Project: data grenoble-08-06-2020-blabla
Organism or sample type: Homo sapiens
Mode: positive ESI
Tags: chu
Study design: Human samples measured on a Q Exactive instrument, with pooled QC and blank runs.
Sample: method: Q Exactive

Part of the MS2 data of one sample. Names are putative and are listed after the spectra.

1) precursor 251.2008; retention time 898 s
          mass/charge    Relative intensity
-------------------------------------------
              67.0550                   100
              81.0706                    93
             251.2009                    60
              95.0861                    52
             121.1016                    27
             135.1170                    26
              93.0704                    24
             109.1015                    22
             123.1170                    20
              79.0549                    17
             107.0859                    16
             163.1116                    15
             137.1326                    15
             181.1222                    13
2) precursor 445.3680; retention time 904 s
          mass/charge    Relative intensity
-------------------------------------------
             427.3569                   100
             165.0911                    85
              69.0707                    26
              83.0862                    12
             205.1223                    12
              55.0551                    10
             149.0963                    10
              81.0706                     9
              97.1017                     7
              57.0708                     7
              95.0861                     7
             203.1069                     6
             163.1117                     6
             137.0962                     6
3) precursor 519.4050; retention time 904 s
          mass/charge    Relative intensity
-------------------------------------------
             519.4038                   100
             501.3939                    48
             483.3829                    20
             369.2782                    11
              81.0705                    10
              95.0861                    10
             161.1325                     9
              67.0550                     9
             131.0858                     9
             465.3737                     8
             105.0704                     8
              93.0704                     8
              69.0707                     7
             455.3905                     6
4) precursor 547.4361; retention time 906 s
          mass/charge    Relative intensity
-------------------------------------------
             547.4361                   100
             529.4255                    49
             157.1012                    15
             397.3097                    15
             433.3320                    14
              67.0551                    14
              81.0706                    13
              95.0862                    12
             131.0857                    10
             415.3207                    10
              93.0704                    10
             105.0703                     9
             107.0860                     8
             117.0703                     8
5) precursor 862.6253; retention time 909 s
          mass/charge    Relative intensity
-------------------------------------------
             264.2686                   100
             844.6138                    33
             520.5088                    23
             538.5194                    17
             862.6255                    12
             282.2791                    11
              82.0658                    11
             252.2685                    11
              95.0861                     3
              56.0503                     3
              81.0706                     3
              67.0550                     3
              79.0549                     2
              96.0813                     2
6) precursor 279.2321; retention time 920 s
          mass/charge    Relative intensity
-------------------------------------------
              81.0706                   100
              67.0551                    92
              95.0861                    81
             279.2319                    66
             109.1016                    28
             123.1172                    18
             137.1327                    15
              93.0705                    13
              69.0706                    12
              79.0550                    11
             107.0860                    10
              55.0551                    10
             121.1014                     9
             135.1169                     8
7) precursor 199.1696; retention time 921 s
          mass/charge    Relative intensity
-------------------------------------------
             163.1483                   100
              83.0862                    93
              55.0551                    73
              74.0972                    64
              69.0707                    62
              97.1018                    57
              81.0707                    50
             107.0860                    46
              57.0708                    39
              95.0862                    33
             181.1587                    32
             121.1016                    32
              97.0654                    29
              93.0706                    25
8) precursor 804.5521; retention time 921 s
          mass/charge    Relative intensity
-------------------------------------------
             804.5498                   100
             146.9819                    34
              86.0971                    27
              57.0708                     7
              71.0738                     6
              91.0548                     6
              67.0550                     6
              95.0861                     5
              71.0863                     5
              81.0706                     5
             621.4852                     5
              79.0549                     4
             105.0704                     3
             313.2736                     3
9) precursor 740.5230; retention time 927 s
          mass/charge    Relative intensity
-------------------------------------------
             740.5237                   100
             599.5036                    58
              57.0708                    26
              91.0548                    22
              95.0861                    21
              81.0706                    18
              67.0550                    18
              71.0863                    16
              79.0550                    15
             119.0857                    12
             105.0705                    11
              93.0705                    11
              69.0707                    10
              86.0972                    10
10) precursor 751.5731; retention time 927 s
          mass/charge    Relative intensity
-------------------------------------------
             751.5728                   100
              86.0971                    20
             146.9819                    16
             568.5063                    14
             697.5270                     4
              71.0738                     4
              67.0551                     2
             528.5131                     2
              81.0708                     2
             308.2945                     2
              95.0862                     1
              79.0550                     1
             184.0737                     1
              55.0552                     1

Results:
1 (251.2008): Composition C16H27O2+; not identified further. Class: Fatty Acyls.
Annotated peaks: 251.2009: precursor; 181.1222: C11H17O2+ (loss of C5H10); 163.1116: C11H15O+ (loss of C5H12O); 137.1326: C10H17+; 135.1170: C10H15+; 123.1170: C9H15+; 121.1016: C9H13+; 109.1015: C8H13+; 107.0859: C8H11+; 95.0861: C7H11+; 93.0704: C7H9+; 81.0706: C6H9+; 79.0549: C6H7+; 67.0550: C5H7+
2 (445.3680): Composition C29H49O3+; not identified further. Class: Prenol lipids.
Annotated peaks: 427.3569: C29H47O2+ (loss of H2O); 205.1223: C13H17O2+; 203.1069: C13H15O2+; 165.0911: C10H13O2+; 163.1117: C11H15O+; 149.0963: C10H13O+; 137.0962: C9H13O+; 97.1017: C7H13+; 95.0861: C7H11+; 83.0862: C6H11+; 81.0706: C6H9+; 69.0707: C5H9+; 57.0708: C4H9+; 55.0551: C4H7+
3 (519.4050): The ion is best explained as C32H55O5+.
Annotated peaks: 519.4038: precursor; 501.3939: C32H53O4+ (loss of H2O); 483.3829: C32H51O3+ (loss of 2 H2O); 465.3737: C32H49O2+ (loss of 3 H2O); 455.3905: C31H51O2+ (loss of CH2O2 + H2O); 161.1325: C12H17+; 131.0858: C10H11+; 105.0704: C8H9+; 95.0861: C7H11+; 93.0704: C7H9+; 81.0705: C6H9+; 69.0707: C5H9+; 67.0550: C5H7+
4 (547.4361): Best ion formula, uncertain: C34H59O5+.
Annotated peaks: 547.4361: precursor; 529.4255: C34H57O4+ (loss of H2O); 433.3320: C27H45O4+; 415.3207: C27H43O3+; 157.1012: C12H13+; 131.0857: C10H11+; 117.0703: C9H9+; 107.0860: C8H11+; 105.0703: C8H9+; 95.0862: C7H11+; 93.0704: C7H9+; 81.0706: C6H9+; 67.0551: C5H7+
5 (862.6253): Level 3: C46H87NO13 | [M+H]+ | Hex2Cer 18:1;O2/16:0 or isomer. (dihexosylceramide).
Annotated peaks: 862.6255: precursor; 844.6138: C46H86NO12+ (loss of H2O); 538.5194: C34H68NO3+; 520.5088: C34H66NO2+; 282.2791: C18H36NO+; 264.2686: C18H34N+; 252.2685: C17H34N+
6 (279.2321): Composition C18H31O2+; not identified further. Class: Fatty Acyls.
Annotated peaks: 279.2319: precursor; 137.1327: C10H17+; 135.1169: C10H15+; 123.1172: C9H15+; 121.1014: C9H13+; 109.1016: C8H13+; 107.0860: C8H11+; 95.0861: C7H11+; 93.0705: C7H9+; 81.0706: C6H9+; 79.0550: C6H7+; 69.0706: C5H9+; 67.0551: C5H7+; 55.0551: C4H7+
7 (199.1696): Composition C12H23O2+; not identified further.
Annotated peaks: 181.1587: C12H21O+ (loss of H2O); 163.1483: C12H19+ (loss of 2 H2O); 121.1016: C9H13+ (loss of C3H10O2); 107.0860: C8H11+ (loss of C4H12O2); 97.1018: C7H13+; 97.0654: C6H9O+; 95.0862: C7H11+; 93.0706: C7H9+; 83.0862: C6H11+; 81.0707: C6H9+; 69.0707: C5H9+; 57.0708: C4H9+; 55.0551: C4H7+
Possible structures (probability): 5-Dodecanolide, CCCCCCCC1CCCC(=O)O1 as [M+H]+ 30%; 3-hydroxylauric acid, CCCCCCCCCC(O)CC(=O)O as [M+H-H2O]+ 3%; not listed 67%
8 (804.5521): Composition C44H80NNaO8P+; not identified further. Class: Glycerophospholipids.
Annotated peaks: 804.5498: precursor; 313.2736: C19H37O3+; 146.9819: C2H5NaO4P+; 105.0704: C8H9+; 95.0861: C7H11+; 91.0548: C7H7+; 86.0971: C5H12N+; 81.0706: C6H9+; 79.0549: C6H7+; 71.0863: C5H11+; 67.0550: C5H7+; 57.0708: C4H9+
9 (740.5230): Composition C41H75NO8P+; not identified further. Class: Glycerophospholipids.
Annotated peaks: 740.5237: precursor; 599.5036: C39H67O4+; 119.0857: C9H11+; 105.0705: C8H9+; 95.0861: C7H11+; 93.0705: C7H9+; 91.0548: C7H7+; 86.0972: C5H12N+; 81.0706: C6H9+; 79.0550: C6H7+; 71.0863: C5H11+; 69.0707: C5H9+; 67.0550: C5H7+; 57.0708: C4H9+
10 (751.5731): Ion C41H81N2NaO6P+, likely [M+Na]+ of C41H81N2O6P; structure open.
Annotated peaks: 751.5728: precursor; 568.5063: C36H67NNaO2+; 308.2945: C20H38NO+; 146.9819: C2H5NaO4P+; 95.0862: C7H11+; 86.0971: C5H12N+; 81.0708: C6H9+; 79.0550: C6H7+; 67.0551: C5H7+; 55.0552: C4H7+
